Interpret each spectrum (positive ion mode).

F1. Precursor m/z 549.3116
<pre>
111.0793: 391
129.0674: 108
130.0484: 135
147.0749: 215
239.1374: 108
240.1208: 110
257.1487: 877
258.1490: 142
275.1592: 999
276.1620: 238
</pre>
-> Composition C24H45N4O10+; not identified further. Class: Carboxylic acids and derivatives. Eluted at 127 s.
Annotated peaks: m/z 111.0793 C7H11O+; m/z 147.0749 C5H11N2O3+; m/z 239.1374 C12H19N2O3+; m/z 257.1487 C12H21N2O4+; m/z 258.1490 C16H20NO2+; m/z 275.1592 C12H23N2O5+

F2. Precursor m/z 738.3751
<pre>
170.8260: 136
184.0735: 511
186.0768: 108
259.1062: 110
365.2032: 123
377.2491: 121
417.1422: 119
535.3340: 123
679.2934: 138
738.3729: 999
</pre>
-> Level 4: C42H46F3N7O2 | [M+H]+. Eluted at 244 s.
Annotated peaks: m/z 679.2934 C39H38F3N6O2+ (loss of C3H9N); m/z 738.3729 C42H47F3N7O2+ precursor

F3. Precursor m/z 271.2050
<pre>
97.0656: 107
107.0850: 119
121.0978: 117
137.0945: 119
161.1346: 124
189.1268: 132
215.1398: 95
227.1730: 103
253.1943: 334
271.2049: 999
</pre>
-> Composition C19H27O+; not identified further. Eluted at 250 s.
Annotated peaks: m/z 97.0656 C6H9O+ (loss of C13H18); m/z 107.0850 C8H11+ (loss of C11H16O); m/z 137.0945 C9H13O+ (loss of C10H14); m/z 189.1268 C13H17O+ (loss of C6H10); m/z 253.1943 C19H25+ (loss of H2O); m/z 271.2049 C19H27O+ precursor

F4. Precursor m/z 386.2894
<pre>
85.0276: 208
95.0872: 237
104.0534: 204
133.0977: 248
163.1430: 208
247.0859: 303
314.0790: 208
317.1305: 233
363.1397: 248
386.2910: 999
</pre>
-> acylcarnitine; CAR 14:1;O; C21H39NO5; [M+H]+. Eluted at 257 s.
Annotated peaks: m/z 85.0276 C4H5O2+; m/z 386.2910 C21H40NO5+ precursor

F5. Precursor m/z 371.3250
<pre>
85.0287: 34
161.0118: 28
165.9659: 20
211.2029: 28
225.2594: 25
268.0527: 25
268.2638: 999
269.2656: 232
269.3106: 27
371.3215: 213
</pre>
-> Composition C21H43N2O3+; not identified further. Eluted at 323 s.
Annotated peaks: m/z 268.2638 C17H34NO+ (loss of C4H9NO2)

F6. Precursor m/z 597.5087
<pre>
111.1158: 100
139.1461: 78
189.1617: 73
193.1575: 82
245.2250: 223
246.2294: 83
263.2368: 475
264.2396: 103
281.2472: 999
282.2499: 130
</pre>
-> Composition C36H69O6+; not identified further. Class: Fatty Acyls. Eluted at 379 s.
Annotated peaks: m/z 111.1158 C8H15+; m/z 193.1575 C13H21O+; m/z 245.2250 C18H29+; m/z 263.2368 C18H31O+; m/z 281.2472 C18H33O2+

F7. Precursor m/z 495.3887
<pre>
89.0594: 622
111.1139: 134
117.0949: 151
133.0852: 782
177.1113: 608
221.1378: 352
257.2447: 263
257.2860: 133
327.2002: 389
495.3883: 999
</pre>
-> Likely formula C26H54O8 ([M+H]+, ion C26H55O8+). Eluted at 413 s.
Annotated peaks: m/z 89.0594 C4H9O2+; m/z 133.0852 C6H13O3+; m/z 177.1113 C8H17O4+; m/z 221.1378 C10H21O5+; m/z 257.2860 C17H37O+; m/z 327.2002 C14H31O8+ (loss of C12H24); m/z 495.3883 C26H55O8+ precursor
Structure candidates for C26H54O8 [M+H]+, most likely first: Dodecylheptaglycol, CCCCCCCCCCCCOCCOCCOCCOCCOCCOCCOCCO, p=0.48; not listed, p=0.52

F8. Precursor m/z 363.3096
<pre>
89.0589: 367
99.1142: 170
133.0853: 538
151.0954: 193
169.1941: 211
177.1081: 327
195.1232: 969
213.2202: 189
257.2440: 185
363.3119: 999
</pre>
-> Composition C20H43O5+; not identified further. Eluted at 415 s.
Annotated peaks: m/z 151.0954 C6H15O4+; m/z 169.1941 C12H25+ (loss of C8H18O5); m/z 195.1232 C8H19O5+ (loss of C12H24); m/z 213.2202 C14H29O+ (loss of C6H14O4); m/z 363.3119 C20H43O5+ precursor

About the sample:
Source: Homo sapiens
Instrument: maXis
Time: week 8.5
Material: skin swab, Armpit
Clinical group: healthy
Method: C18 positive ESI, maXis Q-TOF
Treatment: personal products resumed
Data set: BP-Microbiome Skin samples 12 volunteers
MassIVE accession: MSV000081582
